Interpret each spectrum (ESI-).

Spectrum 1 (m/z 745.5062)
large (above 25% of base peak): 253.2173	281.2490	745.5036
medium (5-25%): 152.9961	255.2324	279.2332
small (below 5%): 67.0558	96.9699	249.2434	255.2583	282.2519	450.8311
Fragments are those of a phosphatidylglycerol (or its isomer BMP). Mass fits PG 16:1_18:1, C40H75O10P, as [M-H]-.
Peak assignments: 152.9961: C3H6O5P- | 253.2173: C16H29O2- | 255.2324: C16H31O2- | 279.2332: C18H31O2- | 281.2490: C18H33O2- | 745.5036: precursor

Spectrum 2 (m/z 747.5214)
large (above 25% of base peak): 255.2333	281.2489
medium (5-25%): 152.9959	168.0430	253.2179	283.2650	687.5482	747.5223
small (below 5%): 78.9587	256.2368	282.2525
Head-group and chain ions give phosphatidylglycerol (or its isomer BMP): PG 16:0_18:1, C40H77O10P, [M-H]-.
Peak assignments: 152.9959: C3H6O5P- | 253.2179: C16H29O2- | 255.2333: C16H31O2- | 281.2489: C18H33O2- | 283.2650: C18H35O2- | 747.5223: precursor

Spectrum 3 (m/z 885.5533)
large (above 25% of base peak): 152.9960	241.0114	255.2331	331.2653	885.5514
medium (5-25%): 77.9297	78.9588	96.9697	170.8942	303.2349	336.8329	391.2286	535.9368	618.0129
phosphatidylinositol; PI 16:0_22:4; C47H83O13P; [M-H]-. Double-bond positions are not determined.
Peak assignments: 78.9588: O3P- | 96.9697: H2O4P- | 152.9960: C3H6O5P- | 241.0114: C6H10O8P- | 255.2331: C16H31O2- | 331.2653: C22H35O2- | 391.2286: C26H31O3- | 885.5514: precursor

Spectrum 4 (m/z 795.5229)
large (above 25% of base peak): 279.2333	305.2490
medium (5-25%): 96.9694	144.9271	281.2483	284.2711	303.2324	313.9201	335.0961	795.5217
C44H76O10P-; most likely C44H77O10P as [M-H]-. No structure assigned. Likely class: Glycerophospholipids.
Peak assignments: 96.9694: H2O4P- | 279.2333: C18H31O2- | 281.2483: C18H33O2- | 303.2324: C20H31O2- | 305.2490: C20H33O2- | 795.5217: precursor

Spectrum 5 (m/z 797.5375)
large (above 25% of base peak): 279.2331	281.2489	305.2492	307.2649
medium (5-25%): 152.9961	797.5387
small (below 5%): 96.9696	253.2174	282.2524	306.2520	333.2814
phosphatidylglycerol (or its isomer BMP); PG 38:4; C44H79O10P; [M-H]-. Sum composition; the individual chains are not resolved.
Peak assignments: 152.9961: C3H6O5P- | 253.2174: C16H29O2- | 279.2331: C18H31O2- | 281.2489: C18H33O2- | 305.2492: C20H33O2- | 307.2649: C20H35O2- | 797.5387: precursor

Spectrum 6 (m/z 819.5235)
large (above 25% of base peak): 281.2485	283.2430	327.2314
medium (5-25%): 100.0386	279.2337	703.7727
C46H76O10P-; most likely C46H77O10P as [M-H]-. No structure assigned. Likely class: Glycerophospholipids.
Peak assignments: 279.2337: C18H31O2- | 281.2485: C18H33O2- | 283.2430: C21H31- | 327.2314: C15H36O5P-

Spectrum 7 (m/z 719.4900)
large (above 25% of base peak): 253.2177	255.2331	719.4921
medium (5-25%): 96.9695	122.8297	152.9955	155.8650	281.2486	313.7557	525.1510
phosphatidylglycerol (or its isomer BMP); PG 16:0_16:1; C38H73O10P; [M-H]-. Chain lengths come from the fragments; sn-positions and double-bond positions are open.
Peak assignments: 96.9695: H2O4P- | 152.9955: C3H6O5P- | 253.2177: C16H29O2- | 255.2331: C16H31O2- | 281.2486: C18H33O2- | 719.4921: precursor

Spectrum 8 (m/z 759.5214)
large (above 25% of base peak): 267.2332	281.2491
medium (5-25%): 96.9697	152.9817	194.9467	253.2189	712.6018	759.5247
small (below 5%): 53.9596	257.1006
C41H76O10P-; most likely C41H77O10P as [M-H]-. No structure assigned. Likely class: Glycerophospholipids.
Peak assignments: 96.9697: H2O4P- | 267.2332: C17H31O2- | 281.2491: C18H33O2- | 759.5247: precursor

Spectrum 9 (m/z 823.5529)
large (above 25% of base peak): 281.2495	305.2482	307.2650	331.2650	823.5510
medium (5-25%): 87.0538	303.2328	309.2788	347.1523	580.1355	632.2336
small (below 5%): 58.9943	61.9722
C46H80O10P-; most likely C46H81O10P as [M-H]-. No structure assigned. Likely class: Glycerophospholipids.
Peak assignments: 281.2495: C18H33O2- | 303.2328: C20H31O2- | 305.2482: C20H33O2- | 307.2650: C20H35O2- | 331.2650: C22H35O2- | 823.5510: precursor

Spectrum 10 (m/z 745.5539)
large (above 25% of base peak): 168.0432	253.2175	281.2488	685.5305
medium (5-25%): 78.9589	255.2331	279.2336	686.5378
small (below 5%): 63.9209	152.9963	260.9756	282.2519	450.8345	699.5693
Fragments are those of a sphingomyelin. Mass fits SM 34:2;O2, C39H77N2O6P, as [M+HCOO]-. Only the total of carbons and double bonds is known.
Peak assignments: 78.9589: O3P- | 168.0432: C4H11NO4P- | 253.2175: C16H29O2- | 255.2331: C16H31O2- | 279.2336: C18H31O2- | 281.2488: C18H33O2- | 685.5305: C38H74N2O6P-

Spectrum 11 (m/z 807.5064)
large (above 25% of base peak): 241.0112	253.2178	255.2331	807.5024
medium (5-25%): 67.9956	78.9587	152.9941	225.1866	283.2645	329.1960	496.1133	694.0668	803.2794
Lipid: PI 16:0_16:1 (C41H77O13P, [M-H]-).
Peak assignments: 78.9587: O3P- | 225.1866: C14H25O2- | 241.0112: C6H10O8P- | 253.2178: C16H29O2- | 255.2331: C16H31O2- | 283.2645: C18H35O2- | 329.1960: C17H29O6- | 807.5024: precursor

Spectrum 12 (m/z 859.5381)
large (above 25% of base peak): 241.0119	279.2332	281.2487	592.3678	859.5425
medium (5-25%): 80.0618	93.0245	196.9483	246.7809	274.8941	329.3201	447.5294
Fragments are those of a phosphatidylinositol. Mass fits PI 18:1_18:2, C45H81O13P, as [M-H]-.
Peak assignments: 241.0119: C6H10O8P- | 279.2332: C18H31O2- | 281.2487: C18H33O2- | 859.5425: precursor

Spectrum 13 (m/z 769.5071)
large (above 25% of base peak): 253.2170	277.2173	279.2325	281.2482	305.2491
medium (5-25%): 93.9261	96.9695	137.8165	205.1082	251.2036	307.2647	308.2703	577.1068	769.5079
C42H74O10P-; most likely C42H75O10P as [M-H]-. No structure assigned. Likely class: Glycerophospholipids.
Peak assignments: 96.9695: H2O4P- | 205.1082: C9H17O5- | 253.2170: C16H29O2- | 277.2173: C18H29O2- | 279.2325: C18H31O2- | 281.2482: C18H33O2- | 305.2491: C20H33O2- | 307.2647: C20H35O2- | 769.5079: precursor

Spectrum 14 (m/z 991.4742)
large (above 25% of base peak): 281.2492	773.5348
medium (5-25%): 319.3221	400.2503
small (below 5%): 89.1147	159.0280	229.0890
No annotation.

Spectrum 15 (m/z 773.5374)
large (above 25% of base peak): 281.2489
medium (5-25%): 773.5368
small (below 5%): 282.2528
C42H78O10P-; most likely C42H79O10P as [M-H]-. No structure assigned. Likely class: Glycerophospholipids.
Peak assignments: 281.2489: C18H33O2- | 773.5368: precursor

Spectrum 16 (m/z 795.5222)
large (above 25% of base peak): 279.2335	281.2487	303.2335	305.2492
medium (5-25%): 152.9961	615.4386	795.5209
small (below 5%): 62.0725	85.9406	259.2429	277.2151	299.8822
Lipid: PG 38:5 (C44H77O10P, [M-H]-). Sum composition; the individual chains are not resolved.
Peak assignments: 152.9961: C3H6O5P- | 259.2429: C19H31- | 279.2335: C18H31O2- | 281.2487: C18H33O2- | 303.2335: C20H31O2- | 305.2492: C20H33O2- | 615.4386: C34H64O7P- | 795.5209: precursor

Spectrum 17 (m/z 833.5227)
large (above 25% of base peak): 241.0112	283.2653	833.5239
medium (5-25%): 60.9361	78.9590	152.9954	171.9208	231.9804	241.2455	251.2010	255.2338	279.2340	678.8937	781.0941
[M-H]- of PI 34:2, C43H79O13P (rule-based lipid annotation).
Peak assignments: 78.9590: O3P- | 152.9954: C3H6O5P- | 241.0112: C6H10O8P- | 251.2010: C16H27O2- | 255.2338: C16H31O2- | 279.2340: C18H31O2- | 283.2653: C18H35O2- | 833.5239: precursor

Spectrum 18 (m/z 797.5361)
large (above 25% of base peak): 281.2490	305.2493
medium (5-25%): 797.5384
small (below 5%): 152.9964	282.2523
Head-group and chain ions give phosphatidylglycerol (or its isomer BMP): PG 18:1_20:3, C44H79O10P, [M-H]-. Chain lengths come from the fragments; sn-positions and double-bond positions are open.
Peak assignments: 281.2490: C18H33O2- | 305.2493: C20H33O2- | 797.5384: precursor

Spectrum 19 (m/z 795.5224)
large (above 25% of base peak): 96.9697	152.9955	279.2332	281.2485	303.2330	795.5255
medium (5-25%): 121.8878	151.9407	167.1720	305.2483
PG 18:1_20:4, C44H77O10P, [M-H]-; phosphatidylglycerol (or its isomer BMP) by its class-specific fragments.
Peak assignments: 96.9697: H2O4P- | 152.9955: C3H6O5P- | 279.2332: C18H31O2- | 281.2485: C18H33O2- | 303.2330: C20H31O2- | 305.2483: C20H33O2- | 795.5255: precursor

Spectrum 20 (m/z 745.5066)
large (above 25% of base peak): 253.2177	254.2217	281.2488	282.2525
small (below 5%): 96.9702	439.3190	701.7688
C40H74O10P-; most likely C40H75O10P as [M-H]-. No structure assigned. Likely class: Glycerophospholipids.
Peak assignments: 96.9702: H2O4P- | 253.2177: C16H29O2- | 281.2488: C18H33O2-

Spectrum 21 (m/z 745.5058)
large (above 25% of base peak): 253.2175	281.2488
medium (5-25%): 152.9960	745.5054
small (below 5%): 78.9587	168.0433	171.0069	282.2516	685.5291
phosphatidylglycerol (or its isomer BMP); PG 16:1_18:1; C40H75O10P; [M-H]-.
Peak assignments: 152.9960: C3H6O5P- | 253.2175: C16H29O2- | 281.2488: C18H33O2- | 745.5054: precursor

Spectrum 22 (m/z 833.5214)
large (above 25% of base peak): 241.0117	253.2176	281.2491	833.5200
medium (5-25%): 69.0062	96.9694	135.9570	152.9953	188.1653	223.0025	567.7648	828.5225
PI 16:1_18:1, C43H79O13P, [M-H]-; phosphatidylinositol by its class-specific fragments.
Peak assignments: 96.9694: H2O4P- | 152.9953: C3H6O5P- | 223.0025: C6H8O7P- | 241.0117: C6H10O8P- | 253.2176: C16H29O2- | 281.2491: C18H33O2- | 833.5200: precursor

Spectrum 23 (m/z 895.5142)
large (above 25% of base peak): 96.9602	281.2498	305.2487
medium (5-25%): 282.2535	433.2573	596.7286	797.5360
Lipid PI 36:3 (C45H81O13P, [M+Cl]-); chains and positions are not fixed. This ion alone may not settle the call.
Peak assignments: 281.2498: C18H33O2- | 305.2487: C20H33O2- | 433.2573: C18H42O9P- | 797.5360: C45H78ClO9-

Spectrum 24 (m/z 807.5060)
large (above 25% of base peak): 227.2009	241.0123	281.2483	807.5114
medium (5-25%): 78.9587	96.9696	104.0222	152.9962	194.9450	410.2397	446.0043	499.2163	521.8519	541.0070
[M-H]- of PI 14:0_18:1, C41H77O13P (rule-based lipid annotation).
Peak assignments: 78.9587: O3P- | 96.9696: H2O4P- | 152.9962: C3H6O5P- | 227.2009: C14H27O2- | 241.0123: C6H10O8P- | 281.2483: C18H33O2- | 807.5114: precursor

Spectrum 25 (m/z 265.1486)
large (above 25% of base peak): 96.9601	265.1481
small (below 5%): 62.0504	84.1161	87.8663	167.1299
C12H25O4S-; most likely C12H26O4S as [M-H]-. No structure assigned. Likely class: Organic sulfuric acids and derivatives.
Peak assignments: 96.9601: HO4S- | 265.1481: precursor
Chance of each structure for C12H26O4S [M-H]-: Dodecyl sulfate, CCCCCCCCCCCCOS(=O)(=O)O (0.30) | dodecan-5-yl hydrogen sulfate, CCCCCCCC(CCCC)OS(=O)(=O)O (0.04) | dodecan-4-yl hydrogen sulfate, CCCCCCCCC(CCC)OS(=O)(=O)O (0.04) | dodecan-6-yl hydrogen sulfate, CCCCCCC(CCCCC)OS(=O)(=O)O (0.03) | something else (0.59)

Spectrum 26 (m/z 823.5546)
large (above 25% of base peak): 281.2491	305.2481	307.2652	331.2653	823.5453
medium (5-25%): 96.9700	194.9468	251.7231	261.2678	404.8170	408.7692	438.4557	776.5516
C46H80O10P-; most likely C46H81O10P as [M-H]-. No structure assigned. Likely class: Glycerophospholipids.
Peak assignments: 96.9700: H2O4P- | 281.2491: C18H33O2- | 305.2481: C20H33O2- | 307.2652: C20H35O2- | 331.2653: C22H35O2- | 823.5453: precursor

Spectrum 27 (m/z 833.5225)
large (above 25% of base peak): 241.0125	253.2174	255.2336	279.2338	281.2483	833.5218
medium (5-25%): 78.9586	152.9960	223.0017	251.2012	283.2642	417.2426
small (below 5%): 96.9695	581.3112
Fragments are those of a phosphatidylinositol. Mass fits PI 34:2, C43H79O13P, as [M-H]-.
Peak assignments: 78.9586: O3P- | 96.9695: H2O4P- | 152.9960: C3H6O5P- | 223.0017: C6H8O7P- | 241.0125: C6H10O8P- | 251.2012: C16H27O2- | 253.2174: C16H29O2- | 255.2336: C16H31O2- | 279.2338: C18H31O2- | 281.2483: C18H33O2- | 283.2642: C18H35O2- | 581.3112: C27H50O11P- | 833.5218: precursor

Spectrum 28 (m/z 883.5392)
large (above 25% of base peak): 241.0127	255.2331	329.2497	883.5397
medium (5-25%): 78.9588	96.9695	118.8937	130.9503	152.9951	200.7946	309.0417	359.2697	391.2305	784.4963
phosphatidylinositol; PI 16:0_22:5; C47H81O13P; [M-H]-.
Peak assignments: 78.9588: O3P- | 96.9695: H2O4P- | 152.9951: C3H6O5P- | 241.0127: C6H10O8P- | 255.2331: C16H31O2- | 309.0417: C17H9O6- | 329.2497: C22H33O2- | 883.5397: precursor

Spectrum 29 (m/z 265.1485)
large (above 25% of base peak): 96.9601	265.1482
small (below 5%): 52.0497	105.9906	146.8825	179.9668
C12H25O4S-; most likely C12H26O4S as [M-H]-. No structure assigned. Likely class: Organic sulfuric acids and derivatives.
Peak assignments: 96.9601: HO4S- | 265.1482: precursor
Chance of each structure for C12H26O4S [M-H]-: Dodecyl sulfate, CCCCCCCCCCCCOS(=O)(=O)O (0.30) | dodecan-5-yl hydrogen sulfate, CCCCCCCC(CCCC)OS(=O)(=O)O (0.04) | dodecan-4-yl hydrogen sulfate, CCCCCCCCC(CCC)OS(=O)(=O)O (0.04) | something else (0.62)

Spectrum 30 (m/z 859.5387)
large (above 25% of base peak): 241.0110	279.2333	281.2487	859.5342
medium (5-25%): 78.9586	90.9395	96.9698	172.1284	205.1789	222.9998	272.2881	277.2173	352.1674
Head-group and chain ions give phosphatidylinositol: PI 18:1_18:2, C45H81O13P, [M-H]-. Chain lengths come from the fragments; sn-positions and double-bond positions are open.
Peak assignments: 78.9586: O3P- | 96.9698: H2O4P- | 277.2173: C18H29O2- | 279.2333: C18H31O2- | 281.2487: C18H33O2- | 352.1674: C22H24O4-• | 859.5342: precursor

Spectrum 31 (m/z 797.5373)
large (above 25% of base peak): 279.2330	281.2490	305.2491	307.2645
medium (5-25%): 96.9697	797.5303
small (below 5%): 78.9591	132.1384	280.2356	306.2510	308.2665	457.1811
C44H78O10P-; most likely C44H79O10P as [M-H]-. No structure assigned. Likely class: Glycerophospholipids.
Peak assignments: 96.9697: H2O4P- | 279.2330: C18H31O2- | 281.2490: C18H33O2- | 305.2491: C20H33O2- | 307.2645: C20H35O2- | 797.5303: precursor

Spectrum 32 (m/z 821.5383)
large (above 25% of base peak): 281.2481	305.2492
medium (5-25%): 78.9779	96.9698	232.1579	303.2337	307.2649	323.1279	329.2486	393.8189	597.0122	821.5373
C46H78O10P-; most likely C46H79O10P as [M-H]-. No structure assigned. Likely class: Glycerophospholipids.
Peak assignments: 96.9698: H2O4P- | 281.2481: C18H33O2- | 303.2337: C20H31O2- | 305.2492: C20H33O2- | 307.2649: C20H35O2- | 323.1279: C13H24O7P- | 329.2486: C22H33O2- | 821.5373: precursor

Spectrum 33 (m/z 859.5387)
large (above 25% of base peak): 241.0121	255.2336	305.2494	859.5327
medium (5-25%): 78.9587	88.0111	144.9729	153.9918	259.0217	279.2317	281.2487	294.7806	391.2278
[M-H]- of PI 16:0_20:3, C45H81O13P (rule-based lipid annotation).
Peak assignments: 78.9587: O3P- | 241.0121: C6H10O8P- | 255.2336: C16H31O2- | 259.0217: C6H12O9P- | 281.2487: C18H33O2- | 305.2494: C20H33O2- | 391.2278: C26H31O3- | 859.5327: precursor

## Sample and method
Source: Homo sapiens
Acquired on: Thermo Q Exactive Orbitrap
Study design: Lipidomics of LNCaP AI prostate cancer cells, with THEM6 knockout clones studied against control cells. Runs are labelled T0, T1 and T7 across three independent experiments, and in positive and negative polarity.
Material: LNCaP AI cells
Strain: LNCaP AI
Method: negative polarity, reversed-phase C18
Extract: butanol-methanol (1:1)
Sample: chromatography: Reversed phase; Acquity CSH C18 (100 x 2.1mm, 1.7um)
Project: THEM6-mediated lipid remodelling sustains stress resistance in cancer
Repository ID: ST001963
